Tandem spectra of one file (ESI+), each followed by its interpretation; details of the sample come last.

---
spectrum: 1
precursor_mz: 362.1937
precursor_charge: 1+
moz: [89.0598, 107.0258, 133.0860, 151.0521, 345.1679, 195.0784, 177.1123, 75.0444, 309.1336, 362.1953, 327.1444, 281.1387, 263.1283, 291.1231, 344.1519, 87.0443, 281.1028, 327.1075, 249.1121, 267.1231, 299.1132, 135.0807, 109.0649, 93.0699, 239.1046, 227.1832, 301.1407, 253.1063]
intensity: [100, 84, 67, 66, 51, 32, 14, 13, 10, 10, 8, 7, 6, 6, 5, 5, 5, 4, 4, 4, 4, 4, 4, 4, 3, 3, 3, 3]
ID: C14H33ClNO7+; most likely C14H29ClO7 as [M+NH4]+. No structure assigned. Retention time: 4.9 min.
Possible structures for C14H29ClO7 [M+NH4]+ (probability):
  OCCOCCOCCOCCOCCOCCOCCCl (43%)
  other (57%)
Assigned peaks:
  362.1953: C14H33ClNO7+ (precursor)
  345.1679: C14H30ClO7+ loss of NH3
  195.0784: C8H16ClO3+ loss of C6H17NO4
  177.1123: C8H17O4+ loss of C6H16ClNO3
  151.0521: C6H12ClO2+
  133.0860: C6H13O3+
  107.0258: C4H8ClO+
  89.0598: C4H9O2+
  87.0443: C4H7O2+
  75.0444: C3H7O2+

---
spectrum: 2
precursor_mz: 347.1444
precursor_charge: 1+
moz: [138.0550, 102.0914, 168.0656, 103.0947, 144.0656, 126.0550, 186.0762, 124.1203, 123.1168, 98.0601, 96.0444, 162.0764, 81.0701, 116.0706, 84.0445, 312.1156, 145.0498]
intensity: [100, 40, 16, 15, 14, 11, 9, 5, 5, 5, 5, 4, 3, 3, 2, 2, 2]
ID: C14H23N2O8+; most likely C14H22N2O8 as [M+H]+. No structure assigned. Retention time: 2.6 min.
Possible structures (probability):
  (NAM)-A, CC(=O)NC1C(O)OC(CO)C(O)C1OC(C)C(=O)NC(C)C(=O)O as [M+H-H2O]+ (18%)
  (anNAM)-A, CC(=O)NC1C2OCC(O2)C(O)C1OC(C)C(=O)NC(C)C(=O)O as [M+H]+ (in silico) (3%)
  other (79%)
Assigned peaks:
  186.0762: C8H12NO4+ loss of C6H11NO4
  168.0656: C8H10NO3+ loss of C6H13NO5
  162.0764: C6H12NO4+ loss of C8H11NO4
  144.0656: C6H10NO3+
  138.0550: C7H8NO2+
  126.0550: C6H8NO2+
  123.1168: C9H15+
  102.0914: C5H12NO+
  98.0601: C5H8NO+
  96.0444: C5H6NO+

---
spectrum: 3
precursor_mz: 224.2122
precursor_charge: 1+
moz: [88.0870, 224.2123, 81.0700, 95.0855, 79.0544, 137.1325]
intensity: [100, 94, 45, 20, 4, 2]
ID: C13H26N3+; most likely C13H25N3 as [M+H]+. No structure assigned. Retention time: 7.0 min.
Assigned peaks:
  224.2123: C13H26N3+ (precursor)
  95.0855: C7H11+ loss of C6H15N3
  88.0870: C3H10N3+ loss of C10H16
  81.0700: C6H9+ loss of C7H17N3

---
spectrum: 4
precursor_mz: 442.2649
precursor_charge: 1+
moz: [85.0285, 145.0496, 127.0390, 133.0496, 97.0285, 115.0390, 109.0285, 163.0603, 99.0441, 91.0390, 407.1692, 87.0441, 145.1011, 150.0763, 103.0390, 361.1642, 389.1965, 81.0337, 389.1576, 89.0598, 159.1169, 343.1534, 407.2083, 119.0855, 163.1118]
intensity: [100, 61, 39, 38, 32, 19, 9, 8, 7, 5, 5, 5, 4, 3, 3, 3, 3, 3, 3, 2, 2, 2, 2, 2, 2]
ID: C19H40NO10+; most likely C19H36O10 as [M+NH4]+. No structure assigned. Likely class: Fatty Acyls. Retention time: 6.6 min.
Assigned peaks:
  163.0603: C6H11O5+
  145.1011: C11H13+
  145.0496: C6H9O4+
  133.0496: C5H9O4+
  127.0390: C6H7O3+
  115.0390: C5H7O3+
  109.0285: C6H5O2+
  99.0441: C5H7O2+
  97.0285: C5H5O2+
  91.0390: C3H7O3+
  87.0441: C4H7O2+
  85.0285: C4H5O2+

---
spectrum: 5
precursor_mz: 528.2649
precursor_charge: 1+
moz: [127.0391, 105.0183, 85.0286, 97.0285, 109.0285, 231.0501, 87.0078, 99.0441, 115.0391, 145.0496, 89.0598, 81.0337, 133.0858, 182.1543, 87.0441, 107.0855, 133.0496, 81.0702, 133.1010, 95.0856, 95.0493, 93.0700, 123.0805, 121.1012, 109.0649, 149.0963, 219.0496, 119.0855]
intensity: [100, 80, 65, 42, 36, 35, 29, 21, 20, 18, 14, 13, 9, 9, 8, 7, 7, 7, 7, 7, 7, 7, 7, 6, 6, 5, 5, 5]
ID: C22H42NO13+; most likely C22H38O13 as [M+NH4]+. No structure assigned. Retention time: 7.2 min.
Assigned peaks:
  231.0501: C9H11O7+
  219.0496: C8H11O7+
  182.1543: C11H20NO+
  149.0963: C10H13O+
  145.0496: C6H9O4+
  133.1010: C10H13+
  133.0858: C6H13O3+
  133.0496: C5H9O4+
  127.0391: C6H7O3+
  123.0805: C8H11O+
  121.1012: C9H13+
  119.0855: C9H11+
  115.0391: C5H7O3+
  109.0649: C7H9O+
  109.0285: C6H5O2+
  107.0855: C8H11+
  105.0183: C3H5O4+
  99.0441: C5H7O2+
  97.0285: C5H5O2+
  95.0856: C7H11+
  95.0493: C6H7O+
  93.0700: C7H9+
  89.0598: C4H9O2+
  87.0441: C4H7O2+
  87.0078: C3H3O3+
  85.0286: C4H5O2+
  81.0702: C6H9+
  81.0337: C5H5O+

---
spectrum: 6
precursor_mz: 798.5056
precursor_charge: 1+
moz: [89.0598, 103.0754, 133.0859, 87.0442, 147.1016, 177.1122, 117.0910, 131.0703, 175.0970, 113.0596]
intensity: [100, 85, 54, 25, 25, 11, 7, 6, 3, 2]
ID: C35H76NO18+; most likely C35H72O18 as [M+NH4]+. No structure assigned. Likely class: Organooxygen compounds. Retention time: 5.6 min.
Possible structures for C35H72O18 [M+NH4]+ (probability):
  COCCOCCOCCOCCOCCOCCOCCOCCOCCOCCOCCOCCOCCOCCOCCOCCOCCO (45%)
  COCCOCCOCCOCCOCC(COCCOCCOCCOCCOC)(COCCOCCOCCOCCOC)COCC(O)CO (4%)
  other (51%)
Assigned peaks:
  177.1122: C8H17O4+
  147.1016: C7H15O3+
  133.0859: C6H13O3+
  131.0703: C6H11O3+
  117.0910: C6H13O2+
  103.0754: C5H11O2+
  89.0598: C4H9O2+
  87.0442: C4H7O2+

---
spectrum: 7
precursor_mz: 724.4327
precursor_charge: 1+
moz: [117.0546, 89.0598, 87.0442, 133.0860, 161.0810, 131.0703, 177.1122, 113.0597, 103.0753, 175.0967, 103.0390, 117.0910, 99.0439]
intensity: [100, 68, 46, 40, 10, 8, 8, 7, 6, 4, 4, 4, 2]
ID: C31H66NO17+; most likely C31H62O17 as [M+NH4]+. No structure assigned. Likely class: Carboxylic acids and derivatives. Retention time: 5.6 min.
Possible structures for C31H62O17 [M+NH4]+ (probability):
  COC(=O)COCCOCCOCCOCCOCCOCCOCCOCCOCCOCCOCCOCCOCCOCCO (44%)
  O=C(O)CCOCCOCCOCCOCCOCCOCCOCCOCCOCCOCCOCCOCCOCCOCCO (9%)
  other (47%)
Assigned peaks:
  177.1122: C8H17O4+
  175.0967: C8H15O4+
  161.0810: C7H13O4+
  133.0860: C6H13O3+
  131.0703: C6H11O3+
  117.0546: C5H9O3+
  113.0597: C6H9O2+
  103.0753: C5H11O2+
  103.0390: C4H7O3+
  89.0598: C4H9O2+
  87.0442: C4H7O2+

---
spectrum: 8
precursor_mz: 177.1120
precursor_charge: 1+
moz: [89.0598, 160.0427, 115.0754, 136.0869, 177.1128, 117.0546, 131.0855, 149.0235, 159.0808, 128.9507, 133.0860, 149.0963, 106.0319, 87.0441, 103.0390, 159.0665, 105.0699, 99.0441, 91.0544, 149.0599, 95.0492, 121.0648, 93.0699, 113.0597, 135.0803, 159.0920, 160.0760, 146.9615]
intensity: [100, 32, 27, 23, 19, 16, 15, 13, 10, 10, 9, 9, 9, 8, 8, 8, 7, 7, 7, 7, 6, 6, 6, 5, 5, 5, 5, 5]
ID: The ion is C8H17O4+. Retention time: 2.5 min.
Assigned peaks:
  177.1128: C8H17O4+ (precursor)
  133.0860: C6H13O3+ loss of C2H4O
  117.0546: C5H9O3+ loss of C3H8O
  115.0754: C6H11O2+ loss of C2H6O2
  113.0597: C6H9O2+ loss of C2H8O2
  105.0699: C8H9+ loss of H8O4
  103.0390: C4H7O3+ loss of C4H10O
  99.0441: C5H7O2+ loss of C3H10O2
  95.0492: C6H7O+ loss of C2H10O3
  93.0699: C7H9+ loss of CH8O4
  91.0544: C7H7+ loss of CH10O4
  89.0598: C4H9O2+ loss of C4H8O2
  87.0441: C4H7O2+ loss of C4H10O2

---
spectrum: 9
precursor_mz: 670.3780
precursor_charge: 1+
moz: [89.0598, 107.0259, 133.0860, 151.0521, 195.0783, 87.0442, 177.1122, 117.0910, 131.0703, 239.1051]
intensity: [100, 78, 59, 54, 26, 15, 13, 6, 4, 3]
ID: C28H61ClNO14+; most likely C28H57ClO14 as [M+NH4]+. No structure assigned. Likely class: Organooxygen compounds. Retention time: 6.1 min.
Possible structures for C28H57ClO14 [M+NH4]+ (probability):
  OCCOCCOCCOCCOCCOCCOCCOCCOCCOCCOCCOCCOCCOCCCl (47%)
  other (53%)
Assigned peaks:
  195.0783: C8H16ClO3+
  177.1122: C8H17O4+
  151.0521: C6H12ClO2+
  133.0860: C6H13O3+
  131.0703: C6H11O3+
  117.0910: C6H13O2+
  107.0259: C4H8ClO+
  89.0598: C4H9O2+
  87.0442: C4H7O2+

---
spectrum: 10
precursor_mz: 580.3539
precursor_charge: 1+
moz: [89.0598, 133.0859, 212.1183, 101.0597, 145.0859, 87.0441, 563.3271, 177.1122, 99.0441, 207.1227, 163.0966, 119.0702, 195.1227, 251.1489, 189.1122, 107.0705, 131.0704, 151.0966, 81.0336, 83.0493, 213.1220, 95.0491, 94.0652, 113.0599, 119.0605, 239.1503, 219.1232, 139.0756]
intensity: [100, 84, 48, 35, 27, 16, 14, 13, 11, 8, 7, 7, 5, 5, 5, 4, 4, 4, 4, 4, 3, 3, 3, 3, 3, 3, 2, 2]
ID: C24H54NO14+; most likely C24H50O14 as [M+NH4]+. No structure assigned. Retention time: 3.9 min.
Possible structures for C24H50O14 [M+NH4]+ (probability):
  OCCOCCOCCOCCOCC(O)COCCOCC(O)COCCOCCOCCOCCO (in silico) (12%)
  other (88%)
Assigned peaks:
  563.3271: C24H51O14+ loss of NH3
  251.1489: C11H23O6+
  207.1227: C9H19O5+
  195.1227: C8H19O5+
  189.1122: C9H17O4+
  177.1122: C8H17O4+
  163.0966: C7H15O4+
  145.0859: C7H13O3+
  133.0859: C6H13O3+
  119.0702: C5H11O3+
  107.0705: C4H11O3+
  101.0597: C5H9O2+
  99.0441: C5H7O2+
  89.0598: C4H9O2+
  87.0441: C4H7O2+

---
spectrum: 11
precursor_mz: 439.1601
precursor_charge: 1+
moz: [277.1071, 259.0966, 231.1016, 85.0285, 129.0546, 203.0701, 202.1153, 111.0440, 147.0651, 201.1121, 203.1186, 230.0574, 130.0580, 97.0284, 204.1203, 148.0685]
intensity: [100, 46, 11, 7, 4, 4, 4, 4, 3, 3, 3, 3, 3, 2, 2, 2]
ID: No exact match. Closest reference: Torachrysone 8-O-Glucoside, COc1cc(OC2OC(CO)C(O)C(O)C2O)c2c(O)c(C(C)=O)c(C)cc2c1 ([M+H]+ 409.1493), shifted by +30.0106 (+CH2O). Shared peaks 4, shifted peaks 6. Formula C21H26O10, [M+H]+. The link is tentative. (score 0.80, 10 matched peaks). Retention time: 7.4 min.
Assigned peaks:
  277.1071: C15H17O5+ loss of C6H10O5
  259.0966: C15H15O4+ loss of C6H12O6
  231.1016: C14H15O3+
  111.0440: C6H7O2+
  97.0284: C5H5O2+
  85.0285: C4H5O2+

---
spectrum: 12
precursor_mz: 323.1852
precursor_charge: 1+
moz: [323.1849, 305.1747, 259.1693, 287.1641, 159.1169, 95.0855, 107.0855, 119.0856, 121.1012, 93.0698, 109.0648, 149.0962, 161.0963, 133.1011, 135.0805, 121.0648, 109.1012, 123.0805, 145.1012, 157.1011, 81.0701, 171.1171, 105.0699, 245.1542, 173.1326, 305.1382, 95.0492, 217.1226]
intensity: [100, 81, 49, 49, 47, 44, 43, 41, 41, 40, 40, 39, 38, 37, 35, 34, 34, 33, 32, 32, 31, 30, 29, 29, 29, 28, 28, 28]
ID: Level 3: related to the [M+H-H2O]+ ion of Dihydroartemisinin, CC1CCC2C(C)C(O)OC3OC4(C)CCC1C32OO4, with +C3H4O (+56.0262 Da). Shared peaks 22, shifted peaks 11. Ion formula C18H27O5+. The scaffold is a hypothesis. Retention time: 7.6 min.
Assigned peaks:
  323.1849: C18H27O5+ (precursor)
  305.1747: C18H25O4+ loss of H2O
  287.1641: C18H23O3+ loss of 2 H2O
  259.1693: C17H23O2+ loss of CH2O2 + H2O
  245.1542: C16H21O2+ loss of C2H6O3
  217.1226: C14H17O2+ loss of C4H10O3
  171.1171: C13H15+ loss of C5H12O5
  161.0963: C11H13O+ loss of C7H14O4
  157.1011: C12H13+ loss of C6H14O5
  149.0962: C10H13O+ loss of C8H14O4
  145.1012: C11H13+ loss of C7H14O5
  135.0805: C9H11O+ loss of C9H16O4
  133.1011: C10H13+ loss of C8H14O5
  123.0805: C8H11O+
  121.1012: C9H13+
  121.0648: C8H9O+
  119.0856: C9H11+
  109.0648: C7H9O+
  107.0855: C8H11+
  105.0699: C8H9+
  95.0855: C7H11+
  95.0492: C6H7O+
  93.0698: C7H9+
  81.0701: C6H9+

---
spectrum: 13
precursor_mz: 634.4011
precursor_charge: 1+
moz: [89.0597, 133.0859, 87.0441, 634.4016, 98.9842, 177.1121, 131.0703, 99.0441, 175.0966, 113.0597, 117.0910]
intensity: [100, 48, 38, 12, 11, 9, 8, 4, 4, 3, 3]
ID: C28H60NO14+; most likely C28H56O14 as [M+NH4]+. No structure assigned. Likely class: Carboxylic acids and derivatives. Retention time: 5.5 min.
Possible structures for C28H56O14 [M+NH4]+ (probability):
  CCOCCOCCOCCOCCOCCOCCOCCOCCOCCOCCOCCOCCOC(C)=O (34%)
  CC(C)(C)OC(=O)COCCOCCOCCOCCOCCOCCOCCOCCOCCOCCOCCO (32%)
  other (34%)
Assigned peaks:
  634.4016: C28H60NO14+ (precursor)
  177.1121: C8H17O4+
  133.0859: C6H13O3+
  131.0703: C6H11O3+
  99.0441: C5H7O2+
  89.0597: C4H9O2+
  87.0441: C4H7O2+

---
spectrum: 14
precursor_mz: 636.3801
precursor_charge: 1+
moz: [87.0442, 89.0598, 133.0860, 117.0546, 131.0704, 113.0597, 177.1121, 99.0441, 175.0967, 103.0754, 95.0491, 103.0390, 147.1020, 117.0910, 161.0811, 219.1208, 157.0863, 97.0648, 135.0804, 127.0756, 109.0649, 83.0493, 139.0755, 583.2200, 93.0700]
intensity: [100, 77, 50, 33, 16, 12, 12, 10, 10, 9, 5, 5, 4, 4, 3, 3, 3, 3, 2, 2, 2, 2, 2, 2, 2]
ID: C27H58NO15+; most likely C27H54O15 as [M+NH4]+. No structure assigned. Retention time: 5.4 min.
Possible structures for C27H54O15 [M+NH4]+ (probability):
  O=C(O)CCOCCOCCOCCOCCOCCOCCOCCOCCOCCOCCOCCOCCO (13%)
  COC(=O)COCCOCCOCCOCCOCCOCCOCCOCCOCCOCCOCCOCCO (13%)
  other (74%)
Assigned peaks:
  177.1121: C8H17O4+
  175.0967: C8H15O4+
  147.1020: C7H15O3+
  133.0860: C6H13O3+
  131.0704: C6H11O3+
  117.0910: C6H13O2+
  117.0546: C5H9O3+
  113.0597: C6H9O2+
  103.0754: C5H11O2+
  103.0390: C4H7O3+
  99.0441: C5H7O2+
  95.0491: C6H7O+
  89.0598: C4H9O2+
  87.0442: C4H7O2+

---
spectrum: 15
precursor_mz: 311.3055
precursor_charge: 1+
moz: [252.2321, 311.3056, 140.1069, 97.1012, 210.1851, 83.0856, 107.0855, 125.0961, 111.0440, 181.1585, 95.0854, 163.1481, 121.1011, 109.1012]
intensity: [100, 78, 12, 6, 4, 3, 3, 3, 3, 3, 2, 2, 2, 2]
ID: The ion is C19H39N2O+. Retention time: 7.5 min.
Assigned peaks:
  311.3056: C19H39N2O+ (precursor)
  252.2321: C16H30NO+ loss of C3H9N
  210.1851: C13H24NO+ loss of C6H15N
  140.1069: C8H14NO+ loss of C11H25N
  97.1012: C7H13+

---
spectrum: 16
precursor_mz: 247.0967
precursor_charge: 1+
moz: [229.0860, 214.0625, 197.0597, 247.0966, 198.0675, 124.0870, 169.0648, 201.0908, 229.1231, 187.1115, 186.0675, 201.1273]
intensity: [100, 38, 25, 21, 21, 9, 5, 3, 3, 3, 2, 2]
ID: C14H15O4+; most likely C14H14O4 as [M+H]+. No structure assigned. Retention time: 6.4 min.
Possible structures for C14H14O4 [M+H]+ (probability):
  Torachrysone, COc1cc(O)c2c(O)c(C(C)=O)c(C)cc2c1 (11%)
  COc1cc(OC)c2c(O)c(C(C)=O)ccc2c1 (in silico) (9%)
  1-(1-hydroxy-3,8-dimethoxynaphthalen-2-yl)ethanone, COc1cc2cccc(OC)c2c(O)c1C(C)=O (5%)
  other (75%)
Assigned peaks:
  247.0966: C14H15O4+ (precursor)
  229.0860: C14H13O3+ loss of H2O
  214.0625: C13H10O3+•
  198.0675: C13H10O2+•
  197.0597: C13H9O2+ loss of CH6O2
  169.0648: C12H9O+ loss of C2H6O3

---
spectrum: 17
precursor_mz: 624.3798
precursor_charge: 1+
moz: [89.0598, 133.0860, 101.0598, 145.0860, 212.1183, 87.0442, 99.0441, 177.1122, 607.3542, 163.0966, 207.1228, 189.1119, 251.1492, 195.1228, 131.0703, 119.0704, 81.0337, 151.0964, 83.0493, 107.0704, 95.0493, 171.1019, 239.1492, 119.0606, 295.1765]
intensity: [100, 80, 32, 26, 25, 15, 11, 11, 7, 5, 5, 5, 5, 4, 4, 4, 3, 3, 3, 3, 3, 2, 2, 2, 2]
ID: C26H58NO15+; most likely C26H54O15 as [M+NH4]+. No structure assigned. Retention time: 4.0 min.
Assigned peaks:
  607.3542: C26H55O15+ loss of NH3
  251.1492: C11H23O6+
  207.1228: C9H19O5+
  195.1228: C8H19O5+
  189.1119: C9H17O4+
  177.1122: C8H17O4+
  163.0966: C7H15O4+
  145.0860: C7H13O3+
  133.0860: C6H13O3+
  131.0703: C6H11O3+
  119.0704: C5H11O3+
  101.0598: C5H9O2+
  99.0441: C5H7O2+
  89.0598: C4H9O2+
  87.0442: C4H7O2+

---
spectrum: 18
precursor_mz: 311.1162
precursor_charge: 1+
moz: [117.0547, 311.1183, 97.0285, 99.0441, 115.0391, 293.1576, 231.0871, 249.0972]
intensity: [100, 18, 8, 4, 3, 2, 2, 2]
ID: The ion is C12H23O7S+. Retention time: 0.6 min.
Assigned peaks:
  311.1183: C12H23O7S+ (precursor)
  117.0547: C5H9O3+ loss of C7H14O4S
  99.0441: C5H7O2+
  97.0285: C5H5O2+

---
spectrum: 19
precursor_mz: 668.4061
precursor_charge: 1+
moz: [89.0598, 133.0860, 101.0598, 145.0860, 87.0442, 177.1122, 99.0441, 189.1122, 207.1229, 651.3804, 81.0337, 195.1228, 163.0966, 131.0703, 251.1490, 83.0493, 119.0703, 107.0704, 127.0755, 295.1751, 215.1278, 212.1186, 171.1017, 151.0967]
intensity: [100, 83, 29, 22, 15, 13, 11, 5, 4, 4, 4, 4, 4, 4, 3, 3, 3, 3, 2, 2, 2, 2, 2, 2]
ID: C28H62NO16+; most likely C28H58O16 as [M+NH4]+. No structure assigned. Retention time: 4.1 min.
Assigned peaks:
  651.3804: C28H59O16+ loss of NH3
  207.1229: C9H19O5+
  189.1122: C9H17O4+
  177.1122: C8H17O4+
  145.0860: C7H13O3+
  133.0860: C6H13O3+
  101.0598: C5H9O2+
  99.0441: C5H7O2+
  89.0598: C4H9O2+
  87.0442: C4H7O2+

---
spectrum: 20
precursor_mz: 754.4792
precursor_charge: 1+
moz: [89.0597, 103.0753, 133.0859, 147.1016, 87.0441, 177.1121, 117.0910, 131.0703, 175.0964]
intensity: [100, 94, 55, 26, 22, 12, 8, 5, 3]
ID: C33H72NO17+; most likely C33H68O17 as [M+NH4]+. No structure assigned. Likely class: Organooxygen compounds. Retention time: 5.5 min.
Possible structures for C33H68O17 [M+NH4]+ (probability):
  COCCOCCOCCOCCOCCOCCOCCOCCOCCOCCOCCOCCOCCOCCOCCOCCO (48%)
  other (52%)
Assigned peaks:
  177.1121: C8H17O4+
  147.1016: C7H15O3+
  133.0859: C6H13O3+
  131.0703: C6H11O3+
  117.0910: C6H13O2+
  103.0753: C5H11O2+
  89.0597: C4H9O2+
  87.0441: C4H7O2+

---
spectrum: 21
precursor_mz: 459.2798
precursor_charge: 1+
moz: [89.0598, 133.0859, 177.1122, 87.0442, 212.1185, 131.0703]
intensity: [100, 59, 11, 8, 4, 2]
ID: The ion is C20H43O11+. Likely class: Organooxygen compounds. Retention time: 4.1 min.
Assigned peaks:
  177.1122: C8H17O4+
  133.0859: C6H13O3+
  89.0598: C4H9O2+
  87.0442: C4H7O2+

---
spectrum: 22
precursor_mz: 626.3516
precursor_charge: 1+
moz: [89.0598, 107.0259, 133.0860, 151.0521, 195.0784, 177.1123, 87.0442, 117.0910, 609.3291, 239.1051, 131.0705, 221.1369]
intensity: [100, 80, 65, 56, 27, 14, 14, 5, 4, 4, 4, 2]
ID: C26H57ClNO13+; most likely C26H53ClO13 as [M+NH4]+. No structure assigned. Likely class: Organooxygen compounds. Retention time: 6.0 min.
Possible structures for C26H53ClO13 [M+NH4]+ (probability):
  OCCOCCOCCOCCOCCOCCOCCOCCOCCOCCOCCOCCOCCCl (43%)
  other (57%)
Assigned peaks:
  195.0784: C8H16ClO3+
  177.1123: C8H17O4+
  151.0521: C6H12ClO2+
  133.0860: C6H13O3+
  117.0910: C6H13O2+
  107.0259: C4H8ClO+
  89.0598: C4H9O2+
  87.0442: C4H7O2+

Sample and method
Source given for the study: environmental samples
Acquired on: Q Exactive
Preparation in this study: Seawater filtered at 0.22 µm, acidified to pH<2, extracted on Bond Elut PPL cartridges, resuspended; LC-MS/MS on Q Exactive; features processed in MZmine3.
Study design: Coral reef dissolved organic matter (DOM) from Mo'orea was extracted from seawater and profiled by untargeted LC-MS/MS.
Setting: coral reef, Mo'orea
Material: seawater DOM (PPL extract)
Method: Q Exactive LC-MS/MS, PPL extract
Data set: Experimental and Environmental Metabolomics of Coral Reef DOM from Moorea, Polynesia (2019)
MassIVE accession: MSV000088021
